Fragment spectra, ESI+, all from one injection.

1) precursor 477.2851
55.0550;360 "C4H7+"
67.0550;456 "C5H7+"
69.0706;260 "C5H9+"
79.0548;410 "C6H7+"
81.0341;445 "C5H5O+"
81.0704;502 "C6H9+"
83.0861;273 "C6H11+"
91.0547;298 "C7H7+"
93.0703;350 "C7H9+"
95.0495;277 "C6H7O+"
95.0860;312 "C7H11+"
97.1015;270 "C7H13+"
105.0702;338 "C8H9+"
107.0496;228 "C7H7O+"
107.0859;331 "C8H11+"
109.1013;228 "C8H13+"
119.0857;213 "C9H11+"
121.0647;281 "C8H9O+"
125.0961;223 "C8H13O+"
131.0858;193 "C10H11+"
193.1221;221 "C12H17O2+"
229.1799;317 "C13H25O3+"
267.1588;468 "C15H23O4+"
367.2258;251 "C24H31O3+ (C3H10O4 lost)"
385.2372;458 "C24H33O4+ (C3H8O3 lost)"
433.2585;253 "C25H37O6+ (C2H4O lost)"
459.2740;999 "C27H39O6+ (H2O lost)"
477.2852;665 "C27H41O7+ precursor"
Best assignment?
Ion formula C27H41O7+; adduct and structure open. Energy setting: 27.5.

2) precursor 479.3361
55.0550;69 "C4H7+"
57.0343;64 "C3H5O+"
67.0549;280 "C5H7+"
69.0705;118 "C5H9+"
79.0548;260 "C6H7+"
81.0704;999 "C6H9+"
83.0860;55 "C6H11+"
91.0546;113 "C7H7+"
93.0702;194 "C7H9+"
95.0859;217 "C7H11+"
105.0702;85 "C8H9+"
107.0858;124 "C8H11+"
109.1014;110 "C8H13+"
119.0854;93 "C9H11+"
121.1012;100 "C9H13+"
131.0856;76 "C10H11+"
133.1010;70 "C10H13+"
135.1167;86 "C10H15+"
143.0702;53 "C7H11O3+"
145.0860;74 "C7H13O3+"
145.1012;71 "C11H13+"
199.0959;53 "C10H15O4+"
201.1118;320 "C10H17O4+"
261.2206;147 "C18H29O+"
335.2575;204 "C21H35O3+ (C7H12O3 lost)"
369.2785;59 "C25H37O2+ (C3H10O4 lost)"
461.3257;295 "C28H45O5+ (H2O lost)"
479.3376;178 "C28H47O6+ precursor"
Identity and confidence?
Ion formula C28H47O6+; adduct and structure open. Energy setting: 27.5.

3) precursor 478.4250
55.0551;18
57.0708;15
67.0551;24
69.0705;18
79.0549;19
80.0501;48 "C5H6N+"
81.0705;31
87.0445;113 "C4H7O2+"
93.0702;21
95.0859;23
96.0811;16
98.0606;30
108.0809;15
166.0862;53 "C9H12NO2+"
184.0966;13
192.1742;16
194.1172;27
206.1898;18
220.2058;19
234.2210;21
278.2118;14
292.2278;18
320.2569;22
346.3469;28
348.3624;56 "C24H46N+ (C6H10O3 lost)"
434.3988;814 "C28H52NO2+ (C2H4O lost)"
435.4022;28
478.4249;999 "C30H56NO3+ precursor"
Which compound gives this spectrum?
Best ion formula, uncertain: C30H56NO3+. Energy setting: 27.5.

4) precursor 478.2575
55.0550;170 "C4H7+"
57.0707;32
58.9958;148 "C2H3S+"
69.0706;178 "C5H9+"
71.0862;40 "C5H11+"
76.0222;98 "C2H6NS+"
76.0399;36
81.0705;21
83.0609;27
83.0861;193 "C6H11+"
84.0449;100 "C4H6NO+"
86.9904;103 "C3H3OS+"
88.0220;24
95.0859;31
97.1016;245 "C7H13+"
111.1170;55 "C8H15+"
116.0166;507 "C4H6NOS+"
129.0658;39
130.0499;29
142.0321;46 "C6H8NOS+"
144.0112;262 "C5H6NO2S+"
162.0218;999 "C5H8NO3S+"
229.1618;184 "C13H25OS+"
303.0492;21
332.1884;403 "C16H30NO4S+ (C5H10N2O3 lost)"
349.2150;197 "C16H33N2O4S+ (C5H7NO3 lost)"
403.2256;156 "C19H35N2O5S+ (C2H5NO2 lost)"
478.2552;73 "C21H40N3O7S+ precursor"
Identity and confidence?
C21H40N3O7S+; most likely C21H39N3O7S as [M+H]+. No structure assigned. Likely class: Carboxylic acids and derivatives. Energy setting: 27.5.
Ranked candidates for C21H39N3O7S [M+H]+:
  0.11 NC(CCC(=O)NC(CSCCCCCCCCCCCO)C(=O)NCC(=O)O)C(=O)O (in silico)
  0.89 none of these

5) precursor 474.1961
69.0341;60 "C4H5O+"
70.0658;109
72.0812;56
84.0810;80
85.0290;173 "C4H5O2+"
86.0603;87
86.0968;94
87.0444;59 "C4H7O2+"
91.0546;54 "C7H7+"
97.0285;62 "C5H5O2+"
104.0706;71
105.0701;92 "C8H9+"
116.1070;95
127.0389;58 "C6H7O3+"
133.0645;52 "C9H9O+"
147.0439;58 "C9H7O2+"
151.0753;209 "C9H11O2+"
175.0746;63
191.1067;72 "C12H15O2+"
201.0547;72 "C12H9O3+"
207.0651;88 "C11H11O4+"
209.1167;192 "C12H17O3+"
219.0649;336 "C12H11O4+"
241.0857;109 "C15H13O3+"
259.0963;203 "C15H15O4+"
277.1064;209 "C15H17O5+ (C6H15NO6 lost)"
295.1171;999 "C15H19O6+ (C6H13NO5 lost)"
360.2378;132
Identity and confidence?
Ion formula C21H32NO11+; adduct and structure open. Energy setting: 27.5.

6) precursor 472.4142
59.0498;7
118.0653;83 "C8H8N+"
130.0652;5
132.0806;43 "C9H10N+"
133.0886;12
146.0963;91 "C10H12N+"
160.1121;16 "C11H14N+"
174.1276;6
188.1440;8
202.1591;6
218.1167;9
218.1903;5
230.1903;7
232.1330;5
244.2061;9
246.1488;12
246.2218;8
258.2213;6
272.2367;5
274.2531;6
358.3463;6
372.3621;313 "C26H46N+ (C5H8O2 lost)"
373.3662;9
386.3763;8
472.4141;999 "C31H54NO2+ precursor"
Identity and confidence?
Best ion formula, uncertain: C31H54NO2+. Energy setting: 27.5.

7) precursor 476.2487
55.0550;60 "C4H7+"
67.0550;59 "C5H7+"
69.0343;46 "C4H5O+"
69.0706;87 "C5H9+"
79.0549;68 "C6H7+"
81.0340;35
81.0704;96 "C6H9+"
83.0862;49 "C6H11+"
85.0289;79 "C4H5O2+"
87.0081;42 "C3H3O3+"
93.0703;128 "C7H9+"
95.0859;193 "C7H11+"
97.0288;73 "C5H5O2+"
105.0700;61 "C8H9+"
107.0857;175 "C8H11+"
109.1014;73 "C8H13+"
119.0856;48 "C9H11+"
121.1012;186 "C9H13+"
127.0389;75 "C6H7O3+"
133.1007;49 "C10H13+"
135.1167;93 "C10H15+"
145.0491;41 "C6H9O4+"
147.1171;36
149.1323;46 "C11H17+"
175.1482;60 "C13H19+"
177.1636;999 "C13H21+"
193.1213;39
193.1586;40 "C13H21O+"
Best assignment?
C22H38NO10+; most likely C22H34O10 as [M+NH4]+. No structure assigned. Energy setting: 27.5.

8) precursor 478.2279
67.0549;93 "C5H7+"
69.0342;151 "C4H5O+"
69.0707;81 "C5H9+"
69.8840;75
70.0657;64
79.0549;105 "C6H7+"
81.0340;95 "C5H5O+"
81.0703;172 "C6H9+"
85.0289;398 "C4H5O2+"
86.0970;71
87.0082;143 "C3H3O3+"
93.0703;215 "C7H9+"
95.0859;86 "C7H11+"
97.0288;136 "C5H5O2+"
105.0185;216 "C3H5O4+"
107.0858;135 "C8H11+"
109.0286;203 "C6H5O2+"
121.1011;73 "C9H13+"
127.0390;344 "C6H7O3+"
145.0494;57 "C6H9O4+"
149.1324;999 "C11H17+"
167.1428;78 "C11H19O+"
177.1274;171 "C12H17O+"
195.1379;499 "C12H19O2+"
213.0388;77 "C9H9O6+"
213.1483;579 "C12H21O3+"
231.0494;151 "C9H11O7+"
303.0500;158
What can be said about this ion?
Ion formula C21H36NO11+; adduct and structure open. Energy setting: 27.5.

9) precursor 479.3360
55.0550;316 "C4H7+"
67.0549;999 "C5H7+"
69.0706;205 "C5H9+"
79.0548;386 "C6H7+"
81.0704;788 "C6H9+"
83.0860;188 "C6H11+"
91.0546;269 "C7H7+"
93.0702;523 "C7H9+"
95.0858;441 "C7H11+"
97.1015;158 "C7H13+"
105.0701;184 "C8H9+"
107.0858;284 "C8H11+"
109.1013;651 "C8H13+"
119.0855;238 "C9H11+"
121.1012;317 "C9H13+"
131.0852;173 "C10H11+"
133.1012;211 "C10H13+"
135.1166;312 "C10H15+"
145.1009;181 "C11H13+"
159.1164;151 "C12H15+"
215.1789;207 "C16H23+"
229.1430;395 "C12H21O4+"
233.1897;381 "C16H25O+"
303.0489;213
307.2268;236 "C19H31O3+ (C9H16O3 lost)"
308.2935;197
461.3253;628 "C28H45O5+ (H2O lost)"
479.3327;456 "C28H47O6+ precursor"
What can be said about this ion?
Ion formula C28H47O6+; adduct and structure open. Energy setting: 27.5.

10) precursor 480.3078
55.0550;111 "C4H7+"
57.0343;58 "C3H5O+"
57.0707;65 "C4H9+"
67.0550;107 "C5H7+"
69.0706;171 "C5H9+"
71.0862;37
79.0549;46 "C6H7+"
81.0704;104 "C6H9+"
83.0861;122 "C6H11+"
86.0968;24
93.0702;56 "C7H9+"
95.0494;23
95.0860;100 "C7H11+"
97.1015;68 "C7H13+"
107.0858;39
109.1015;50 "C8H13+"
119.0494;37
121.1013;59 "C9H13+"
123.0442;56 "C7H7O2+"
135.1167;37
146.0963;21
147.0438;24
207.0649;61 "C11H11O4+"
263.1268;31
308.2949;49 "C20H38NO+ (C3H9O6P lost)"
316.2994;141 "C22H38N+ (CH9O7P lost)"
339.2889;999 "C21H39O3+ (C2H8NO4P lost)"
340.2925;22
Best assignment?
[M+H]+ of LPE 18:1, C23H46NO7P (rule-based lipid annotation). Energy setting: 27.5.

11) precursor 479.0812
57.0341;11
71.0135;21 "C3H3O2+"
73.0291;39 "C3H5O2+"
85.0290;96 "C4H5O2+"
95.0132;14 "C5H3O2+"
111.0076;12
113.0235;45 "C5H5O3+"
121.0286;13 "C7H5O2+"
131.0342;23
137.0233;36 "C7H5O3+"
141.0182;19 "C6H5O4+"
153.0181;41 "C7H5O4+"
159.0285;23
165.0178;22 "C8H5O4+"
201.0544;23 "C12H9O3+"
229.0496;56 "C13H9O4+"
257.0443;33 "C14H9O5+"
274.0471;10
285.0399;13 "C15H9O6+ (C6H10O7 lost)"
303.0495;999 "C15H11O7+ (C6H8O6 lost)"
304.0532;24
What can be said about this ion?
Putatively Quercetin-3-O-glucuronide (C21H18O13, [M+H]+): O=C(O)C1OC(Oc2c(-c3ccc(O)c(O)c3)oc3cc(O)cc(O)c3c2=O)C(O)C(O)C1O Regioisomers cannot be ruled out by MS2. Belongs to Flavonoids. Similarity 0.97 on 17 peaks. Energy setting: 27.5.

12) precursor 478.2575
55.0550;168 "C4H7+"
57.0707;27
58.9958;152 "C2H3S+"
67.0548;23
69.0706;161 "C5H9+"
71.0862;37
76.0221;109 "C2H6NS+"
76.0398;35
81.0705;28
83.0861;177 "C6H11+"
84.0449;109 "C4H6NO+"
86.9904;116 "C3H3OS+"
88.0221;34
95.0858;28
97.1015;230 "C7H13+"
111.1171;51 "C8H15+"
116.0166;514 "C4H6NOS+"
130.0498;24
142.0320;53 "C6H8NOS+"
144.0112;245 "C5H6NO2S+"
162.0217;999 "C5H8NO3S+"
229.1617;261 "C13H25OS+"
246.1884;31
303.0495;61
332.1884;351 "C16H30NO4S+ (C5H10N2O3 lost)"
349.2150;213 "C16H33N2O4S+ (C5H7NO3 lost)"
403.2250;92 "C19H35N2O5S+ (C2H5NO2 lost)"
478.2538;69 "C21H40N3O7S+ precursor"
Which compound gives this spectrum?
C21H40N3O7S+; most likely C21H39N3O7S as [M+H]+. No structure assigned. Likely class: Carboxylic acids and derivatives. Energy setting: 27.5.
Ranked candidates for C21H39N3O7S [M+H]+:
  0.11 NC(CCC(=O)NC(CSCCCCCCCCCCCO)C(=O)NCC(=O)O)C(=O)O (in silico)
  0.89 none of these

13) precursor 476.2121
57.0343;78 "C3H5O+"
69.0342;150 "C4H5O+"
70.0659;69
73.0290;87 "C3H5O2+"
79.0548;181 "C6H7+"
81.0704;115 "C6H9+"
85.0290;248 "C4H5O2+"
87.0446;96 "C4H7O2+"
91.0548;95 "C7H7+"
93.0703;89 "C7H9+"
97.0288;178 "C5H5O2+"
105.0703;180 "C8H9+"
107.0858;84 "C8H11+"
109.0651;101 "C7H9O+"
115.0391;189 "C5H7O3+"
119.0857;183 "C9H11+"
125.0598;85 "C7H9O2+"
127.0391;103 "C6H7O3+"
133.0495;178 "C5H9O4+"
133.1011;190 "C10H13+"
135.1167;104 "C10H15+"
137.0593;93 "C8H9O2+"
147.1168;167 "C11H15+"
165.0907;125 "C10H13O2+"
175.1116;187 "C12H15O+"
175.1479;266 "C13H19+"
193.1222;999 "C12H17O2+"
211.1326;323 "C12H19O3+"
Annotation?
Ion formula C21H34NO11+; adduct and structure open. Energy setting: 27.5.

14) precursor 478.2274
67.0549;112 "C5H7+"
69.0341;52 "C4H5O+"
69.0705;60 "C5H9+"
79.0548;99 "C6H7+"
81.0340;72 "C5H5O+"
81.0704;272 "C6H9+"
85.0289;127 "C4H5O2+"
87.0082;56 "C3H3O3+"
93.0703;192 "C7H9+"
95.0859;121 "C7H11+"
97.0287;92 "C5H5O2+"
105.0188;52 "C3H5O4+"
107.0859;150 "C8H11+"
109.0287;70 "C6H5O2+"
121.1013;84 "C9H13+"
127.0390;141 "C6H7O3+"
149.1323;929 "C11H17+"
159.0440;67 "C10H7O2+"
159.1167;38
177.1276;167 "C12H17O+"
177.1636;44 "C13H21+"
187.0392;43 "C11H7O3+"
195.1378;468 "C12H19O2+"
213.0390;136 "C9H9O6+"
213.1483;999 "C12H21O3+"
231.0664;71 "C13H11O4+"
303.0500;48
425.1800;38
What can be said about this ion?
C21H36NO11+; most likely C21H32O11 as [M+NH4]+. No structure assigned. Energy setting: 27.5.

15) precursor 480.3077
55.0551;123 "C4H7+"
57.0342;28
57.0705;38
62.0608;261 "C2H8NO+"
67.0549;98 "C5H7+"
69.0706;167 "C5H9+"
71.0862;25
79.0548;53 "C6H7+"
81.0704;103 "C6H9+"
83.0861;112 "C6H11+"
93.0704;46 "C7H9+"
95.0859;100 "C7H11+"
97.1015;52 "C7H13+"
98.9843;62 "H4O4P+"
107.0857;27
109.1012;59 "C8H13+"
121.1015;51 "C9H13+"
135.1167;30
155.0105;77 "C3H8O5P+"
189.0388;26
216.0630;31
265.2528;44 "C18H33O+"
308.2939;169
339.2890;999 "C21H39O3+ (C2H8NO4P lost)"
419.2567;43 "C21H40O6P+ (C2H7NO lost)"
436.3568;39
462.2943;68
480.3070;33 "C23H47NO7P+ precursor"
Which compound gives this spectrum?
Lipid: LPE 18:1 (C23H46NO7P, [M+H]+). Energy setting: 27.5.

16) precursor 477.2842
55.0550;459 "C4H7+"
67.0550;474 "C5H7+"
69.0342;289 "C4H5O+"
79.0548;461 "C6H7+"
81.0340;598 "C5H5O+"
81.0705;452 "C6H9+"
83.0861;364 "C6H11+"
85.0289;684 "C4H5O2+"
87.0081;272 "C3H3O3+"
91.0547;360 "C7H7+"
93.0703;295 "C7H9+"
95.0860;274 "C7H11+"
97.0288;417 "C5H5O2+"
97.1017;395 "C7H13+"
105.0185;294 "C3H5O4+"
105.0701;283 "C8H9+"
107.0493;289 "C7H7O+"
107.0858;327 "C8H11+"
125.0961;274 "C8H13O+"
127.0390;466 "C6H7O3+"
145.0498;266 "C6H9O4+"
162.0217;275
267.1585;380 "C15H23O4+"
330.1923;338
367.2259;320 "C24H31O3+ (C3H10O4 lost)"
385.2367;557 "C24H33O4+ (C3H8O3 lost)"
459.2734;999 "C27H39O6+ (H2O lost)"
477.2856;690 "C27H41O7+ precursor"
Identity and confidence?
Ion formula C27H41O7+; adduct and structure open. Energy setting: 27.5.

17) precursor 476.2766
55.0550;52 "C4H7+"
57.0343;57 "C3H5O+"
67.0550;281 "C5H7+"
69.0705;49 "C5H9+"
79.0548;123 "C6H7+"
81.0705;227 "C6H9+"
83.0860;29
91.0547;83 "C7H7+"
93.0703;188 "C7H9+"
95.0496;19
95.0860;177 "C7H11+"
105.0702;59 "C8H9+"
107.0858;76 "C8H11+"
109.1015;46 "C8H13+"
117.0701;30
119.0855;32
121.0647;26
121.1012;62 "C9H13+"
123.1169;22
131.0858;42 "C10H11+"
133.1011;24
135.1169;30
145.1010;24
149.1325;27
159.1169;22
304.2631;95 "C20H34NO+ (C3H9O6P lost)"
335.2576;999 "C21H35O3+ (C2H8NO4P lost)"
336.2610;19
Best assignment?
lysophosphatidylethanolamine; LPE 18:3; C23H42NO7P; [M+H]+. The chain is known only by its carbons and double bonds. Energy setting: 27.5.

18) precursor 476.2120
57.0343;119 "C3H5O+"
59.0499;15 "C3H7O+"
60.0449;17 "C2H6NO+"
69.0342;408 "C4H5O+"
70.0656;24
81.0339;15 "C5H5O+"
85.0289;250 "C4H5O2+"
87.0445;259 "C4H7O2+"
97.0288;297 "C5H5O2+"
107.0494;999 "C7H7O+"
115.0391;410 "C5H7O3+"
121.0649;30
127.0387;33 "C6H7O3+"
131.0493;36 "C9H7O+"
133.0494;444 "C5H9O4+"
145.0494;30 "C6H9O4+"
149.0596;422 "C9H9O2+"
150.0760;92 "C5H12NO4+"
165.0909;308
173.0594;22 "C11H9O2+"
189.0911;74 "C12H13O2+"
203.0703;54 "C12H11O3+"
207.1012;161
231.1014;16 "C14H15O3+"
243.1023;22 "C15H15O3+"
259.0811;16
261.1117;17
344.1713;13
Which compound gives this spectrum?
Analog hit: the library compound | CC(CCc1ccc(O)cc1)OC1OC(COC2OCC(O)(CO)C2O)C(O)C(O)C1O | [M+NH4]+ | delta -2.0157 | -H2. So [M+NH4]+ of C21H30O11. The formula is firmer than the structure. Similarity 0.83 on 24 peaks. Energy setting: 27.5.

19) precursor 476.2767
55.0550;60 "C4H7+"
57.0343;61 "C3H5O+"
65.0392;11
67.0549;255 "C5H7+"
69.0706;63 "C5H9+"
79.0548;136 "C6H7+"
81.0705;213 "C6H9+"
83.0861;27
91.0546;56 "C7H7+"
93.0703;137 "C7H9+"
95.0495;16
95.0860;167 "C7H11+"
105.0701;35
107.0858;57 "C8H11+"
109.1014;57 "C8H13+"
117.0699;11
119.0857;29
121.1014;56 "C9H13+"
123.1171;15
131.0855;17
133.1012;17
135.1169;27
145.1010;13
147.1167;10
149.1324;10
304.2631;34
335.2575;999 "C21H35O3+ (C2H8NO4P lost)"
336.2609;19
What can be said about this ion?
lysophosphatidylethanolamine; LPE 18:3; C23H42NO7P; [M+H]+. Energy setting: 27.5.

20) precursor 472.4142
87.0445;22 "C4H7O2+"
118.0652;33 "C8H8N+"
132.0807;20 "C9H10N+"
133.0883;5
144.0801;5 "C10H10N+"
146.0962;40 "C10H12N+"
160.1114;10 "C11H14N+"
188.1433;5 "C13H18N+"
190.0860;67 "C11H12NO2+"
202.0858;6
204.1017;33 "C12H14NO2+"
205.1093;5
218.1172;71 "C13H16NO2+"
232.1326;18 "C14H18NO2+"
246.1480;7
260.1635;7
274.1803;7 "C17H24NO2+ (C14H30 lost)"
288.1953;5 "C18H26NO2+ (C13H28 lost)"
330.2435;7 "C21H32NO2+ (C10H22 lost)"
344.2579;8 "C22H34NO2+ (C9H20 lost)"
358.3457;6
372.3618;23 "C26H46N+ (C5H8O2 lost)"
386.3772;85 "C27H48N+ (C4H6O2 lost)"
400.3931;16 "C28H50N+ (C3H4O2 lost)"
472.4135;999 "C31H54NO2+ precursor"
Annotation?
C31H54NO2+ fits the precursor and fragments; [M+H]+ of C31H53NO2. Structure not assigned. Energy setting: 27.5.

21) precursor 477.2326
55.0550;148 "C4H7+"
67.0549;122 "C5H7+"
69.0341;130 "C4H5O+"
69.0706;88 "C5H9+"
79.0548;74 "C6H7+"
81.0341;94 "C5H5O+"
81.0705;127 "C6H9+"
83.0497;148 "C5H7O+"
83.0861;136 "C6H11+"
85.0289;140 "C4H5O2+"
85.0653;134 "C5H9O+"
93.0704;81 "C7H9+"
95.0860;88 "C7H11+"
107.0859;129 "C8H11+"
109.1014;296 "C8H13+"
121.1013;71 "C9H13+"
123.1169;121 "C9H15+"
125.0960;84 "C8H13O+"
127.0390;78 "C6H7O3+"
127.1116;86 "C8H15O+"
135.1166;110 "C10H15+"
167.1427;101 "C11H19O+"
169.1222;208 "C10H17O2+"
185.1535;68 "C11H21O2+"
193.1586;99 "C13H21O+"
211.1689;488 "C13H23O2+"
229.1796;999 "C13H25O3+"
459.2776;76
What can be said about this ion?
C22H37O11+; most likely C22H36O11 as [M+H]+. No structure assigned. Energy setting: 27.5.

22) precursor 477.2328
55.0550;124 "C4H7+"
67.0550;98 "C5H7+"
69.0342;118 "C4H5O+"
69.0706;84 "C5H9+"
81.0340;96 "C5H5O+"
81.0704;112 "C6H9+"
83.0497;139 "C5H7O+"
83.0860;130 "C6H11+"
85.0289;136 "C4H5O2+"
85.0652;76 "C5H9O+"
93.0703;72 "C7H9+"
95.0859;68 "C7H11+"
107.0858;104 "C8H11+"
109.0287;60 "C6H5O2+"
109.1015;241 "C8H13+"
121.1012;64 "C9H13+"
123.1168;109 "C9H15+"
125.0959;68 "C8H13O+"
127.0391;85 "C6H7O3+"
127.1119;125 "C8H15O+"
135.1167;78 "C10H15+"
149.1323;67 "C11H17+"
167.1430;137 "C11H19O+"
169.1221;206 "C10H17O2+"
185.1530;119 "C11H21O2+"
193.1590;71 "C13H21O+"
211.1690;565 "C13H23O2+"
229.1796;999 "C13H25O3+"
Annotation?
Ion formula C22H37O11+; adduct and structure open. Energy setting: 27.5.

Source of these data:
Organism listed for the study: Coriandrum sativum
Instrument: Q Exactive
Study: Reference metabolome of Coriandrum sativum, several tissues, redundant spectra removed
